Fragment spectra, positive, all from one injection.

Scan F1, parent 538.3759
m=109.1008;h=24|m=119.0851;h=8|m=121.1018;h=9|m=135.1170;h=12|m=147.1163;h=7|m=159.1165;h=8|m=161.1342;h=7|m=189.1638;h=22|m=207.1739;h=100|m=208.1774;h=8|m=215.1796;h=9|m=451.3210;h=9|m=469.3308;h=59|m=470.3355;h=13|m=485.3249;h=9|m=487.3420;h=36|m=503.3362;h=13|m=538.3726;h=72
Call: C30H52NO7+; most likely C30H48O7 as [M+NH4]+. No structure assigned. RT = 4.2 min.
Assigned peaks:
- 109.1008: C8H13+
- 119.0851: C9H11+
- 189.1638: C14H21+
- 207.1739: C14H23O+
- 215.1796: C16H23+
- 485.3249: C30H45O5+ loss of 2 H2O + NH3
- 503.3362: C30H47O6+ loss of H2O + NH3
- 538.3726: C30H52NO7+ precursor

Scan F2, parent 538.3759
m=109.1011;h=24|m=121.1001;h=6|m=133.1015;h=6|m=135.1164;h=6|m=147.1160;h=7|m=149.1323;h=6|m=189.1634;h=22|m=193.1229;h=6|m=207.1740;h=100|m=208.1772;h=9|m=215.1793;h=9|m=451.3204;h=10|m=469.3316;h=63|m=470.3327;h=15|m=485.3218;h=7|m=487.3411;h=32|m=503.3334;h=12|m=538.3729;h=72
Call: C30H52NO7+; most likely C30H48O7 as [M+NH4]+. No structure assigned. RT = 4.2 min.
Assigned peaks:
- 109.1011: C8H13+
- 189.1634: C14H21+
- 193.1229: C12H17O2+
- 207.1740: C14H23O+
- 215.1793: C16H23+
- 538.3729: C30H52NO7+ precursor

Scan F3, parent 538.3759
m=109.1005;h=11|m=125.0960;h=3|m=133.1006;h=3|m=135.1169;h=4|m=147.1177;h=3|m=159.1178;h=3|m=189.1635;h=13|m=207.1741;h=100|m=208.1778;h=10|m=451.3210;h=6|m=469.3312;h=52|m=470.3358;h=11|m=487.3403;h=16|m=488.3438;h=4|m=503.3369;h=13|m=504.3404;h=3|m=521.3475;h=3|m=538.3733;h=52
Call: C30H52NO7+; most likely C30H48O7 as [M+NH4]+. No structure assigned. RT = 4.2 min.
Assigned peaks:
- 189.1635: C14H21+
- 207.1741: C14H23O+
- 503.3369: C30H47O6+ loss of H2O + NH3
- 538.3733: C30H52NO7+ precursor

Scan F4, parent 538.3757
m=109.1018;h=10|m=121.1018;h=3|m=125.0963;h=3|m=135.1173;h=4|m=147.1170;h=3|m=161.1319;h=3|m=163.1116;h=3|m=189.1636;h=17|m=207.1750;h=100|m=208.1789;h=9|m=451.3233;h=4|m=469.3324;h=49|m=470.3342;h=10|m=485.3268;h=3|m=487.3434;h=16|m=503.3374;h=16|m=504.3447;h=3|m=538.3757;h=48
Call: C30H52NO7+; most likely C30H48O7 as [M+NH4]+. No structure assigned. RT = 4.3 min.
Assigned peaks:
- 109.1018: C8H13+
- 189.1636: C14H21+
- 207.1750: C14H23O+
- 503.3374: C30H47O6+ loss of H2O + NH3
- 538.3757: C30H52NO7+ precursor

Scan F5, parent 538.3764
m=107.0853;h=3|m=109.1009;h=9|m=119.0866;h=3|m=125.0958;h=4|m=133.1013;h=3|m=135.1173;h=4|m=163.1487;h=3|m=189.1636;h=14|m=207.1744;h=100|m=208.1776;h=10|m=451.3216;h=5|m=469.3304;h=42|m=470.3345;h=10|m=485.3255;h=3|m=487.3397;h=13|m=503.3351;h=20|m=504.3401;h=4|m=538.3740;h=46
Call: C30H52NO7+; most likely C30H48O7 as [M+NH4]+. No structure assigned. RT = 4.3 min.
Assigned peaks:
- 109.1009: C8H13+
- 189.1636: C14H21+
- 207.1744: C14H23O+
- 538.3740: C30H52NO7+ precursor

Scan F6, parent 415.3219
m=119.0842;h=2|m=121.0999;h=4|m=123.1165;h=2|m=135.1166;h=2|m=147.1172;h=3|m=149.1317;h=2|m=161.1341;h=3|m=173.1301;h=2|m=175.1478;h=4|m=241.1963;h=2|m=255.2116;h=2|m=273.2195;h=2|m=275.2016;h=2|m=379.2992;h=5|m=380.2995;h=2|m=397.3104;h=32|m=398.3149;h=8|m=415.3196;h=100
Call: The ion is C27H43O3+. RT = 4.3 min.
Assigned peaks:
- 241.1963: C18H25+
- 255.2116: C19H27+
- 275.2016: C18H27O2+
- 379.2992: C27H39O+ loss of 2 H2O
- 397.3104: C27H41O2+ loss of H2O
- 415.3196: C27H43O3+ precursor

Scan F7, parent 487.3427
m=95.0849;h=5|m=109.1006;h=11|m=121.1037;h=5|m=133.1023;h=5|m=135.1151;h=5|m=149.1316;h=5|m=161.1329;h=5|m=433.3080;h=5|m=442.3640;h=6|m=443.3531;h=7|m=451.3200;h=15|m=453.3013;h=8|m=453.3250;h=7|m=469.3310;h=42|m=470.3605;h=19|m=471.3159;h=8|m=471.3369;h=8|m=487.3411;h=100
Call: The ion is C30H47O5+. RT = 4.3 min.
Candidates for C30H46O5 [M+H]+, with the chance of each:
- Quillaic acid, CC1(C)CCC2(C(=O)O)C(O)CC3(C)C(=CCC4C5(C)CCC(O)C(C)(C=O)C5CCC43C)C2C1 (0.06)
- actinidic acid, C=C1CCC2(C(=O)O)CCC3(C)C(=CCC4C5(C)CC(O)C(O)C(C)(CO)C5CCC43C)C2C1C (0.05)
- none of these (0.89)
Assigned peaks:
- 95.0849: C7H11+
- 109.1006: C8H13+
- 443.3531: C29H47O3+ loss of CO2
- 451.3200: C30H43O3+ loss of 2 H2O
- 453.3013: C29H41O4+ loss of CH6O
- 469.3310: C30H45O4+ loss of H2O
- 487.3411: C30H47O5+ precursor

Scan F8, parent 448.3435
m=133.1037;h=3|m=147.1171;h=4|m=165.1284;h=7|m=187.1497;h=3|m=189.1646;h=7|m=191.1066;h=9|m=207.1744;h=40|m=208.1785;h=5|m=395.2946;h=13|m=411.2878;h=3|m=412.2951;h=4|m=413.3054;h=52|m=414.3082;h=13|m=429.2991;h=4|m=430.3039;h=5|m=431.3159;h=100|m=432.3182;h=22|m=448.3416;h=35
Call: The ion is C27H46NO4+. RT = 4.4 min.
Assigned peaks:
- 165.1284: C11H17O+
- 189.1646: C14H21+
- 191.1066: C12H15O2+
- 207.1744: C14H23O+
- 395.2946: C27H39O2+ loss of 2 H2O + NH3
- 413.3054: C27H41O3+ loss of H2O + NH3
- 431.3159: C27H43O4+ loss of NH3
- 448.3416: C27H46NO4+ precursor

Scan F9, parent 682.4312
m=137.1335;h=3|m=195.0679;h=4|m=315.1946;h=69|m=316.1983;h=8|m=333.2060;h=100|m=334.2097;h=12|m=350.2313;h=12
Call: Unassigned. RT = 4.4 min

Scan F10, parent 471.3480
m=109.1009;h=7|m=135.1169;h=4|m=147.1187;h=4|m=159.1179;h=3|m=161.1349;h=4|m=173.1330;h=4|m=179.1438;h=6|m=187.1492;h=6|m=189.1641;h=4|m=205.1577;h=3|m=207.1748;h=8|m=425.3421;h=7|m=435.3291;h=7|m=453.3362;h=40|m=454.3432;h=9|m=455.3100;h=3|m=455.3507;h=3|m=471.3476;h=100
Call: The ion is C30H47O4+. RT = 4.5 min.
Assigned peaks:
- 109.1009: C8H13+
- 173.1330: C13H17+
- 179.1438: C12H19O+
- 187.1492: C14H19+
- 189.1641: C14H21+
- 207.1748: C14H23O+
- 425.3421: C29H45O2+ loss of CH2O2
- 435.3291: C30H43O2+ loss of 2 H2O
- 453.3362: C30H45O3+ loss of H2O
- 454.3432: C30H46O3+•
- 471.3476: C30H47O4+ precursor

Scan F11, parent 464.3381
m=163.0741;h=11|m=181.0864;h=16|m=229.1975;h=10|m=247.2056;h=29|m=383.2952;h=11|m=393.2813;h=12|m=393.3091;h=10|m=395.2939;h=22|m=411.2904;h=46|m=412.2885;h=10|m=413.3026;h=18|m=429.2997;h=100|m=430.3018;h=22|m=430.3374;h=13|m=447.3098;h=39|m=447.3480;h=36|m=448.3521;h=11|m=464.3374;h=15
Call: C27H46NO5+; most likely C27H42O5 as [M+NH4]+. No structure assigned. RT = 4.6 min.
Assigned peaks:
- 181.0864: C10H13O3+
- 229.1975: C17H25+
- 247.2056: C17H27O+
- 383.2952: C26H39O2+ loss of CH7NO3
- 393.2813: C27H37O2+ loss of H9NO3
- 411.2904: C27H39O3+ loss of 2 H2O + NH3
- 412.2885: C26H38NO3+ loss of CH8O2
- 429.2997: C27H41O4+ loss of H2O + NH3
- 447.3098: C27H43O5+ loss of NH3
- 464.3374: C27H46NO5+ precursor

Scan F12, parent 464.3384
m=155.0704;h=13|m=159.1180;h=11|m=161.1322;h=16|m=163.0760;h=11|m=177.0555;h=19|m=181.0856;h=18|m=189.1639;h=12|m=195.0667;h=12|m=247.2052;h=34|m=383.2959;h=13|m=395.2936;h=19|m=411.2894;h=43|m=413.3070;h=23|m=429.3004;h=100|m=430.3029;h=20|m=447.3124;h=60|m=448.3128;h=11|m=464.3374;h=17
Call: C27H46NO5+; most likely C27H42O5 as [M+NH4]+. No structure assigned. RT = 4.7 min.
Assigned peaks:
- 155.0704: C8H11O3+
- 163.0760: C10H11O2+
- 177.0555: C10H9O3+
- 181.0856: C10H13O3+
- 189.1639: C14H21+
- 195.0667: C10H11O4+
- 247.2052: C17H27O+
- 383.2959: C26H39O2+ loss of CH7NO3
- 411.2894: C27H39O3+ loss of 2 H2O + NH3
- 429.3004: C27H41O4+ loss of H2O + NH3
- 447.3124: C27H43O5+ loss of NH3
- 464.3374: C27H46NO5+ precursor

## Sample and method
Source given for the study: eudicotyledons
Mass spectrometer: Maxis II q-TOF
Study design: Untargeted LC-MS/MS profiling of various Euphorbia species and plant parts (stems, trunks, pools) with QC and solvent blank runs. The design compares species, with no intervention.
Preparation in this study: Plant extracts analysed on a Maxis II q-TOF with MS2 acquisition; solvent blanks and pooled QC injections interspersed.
Dataset: Various plant parts
MassIVE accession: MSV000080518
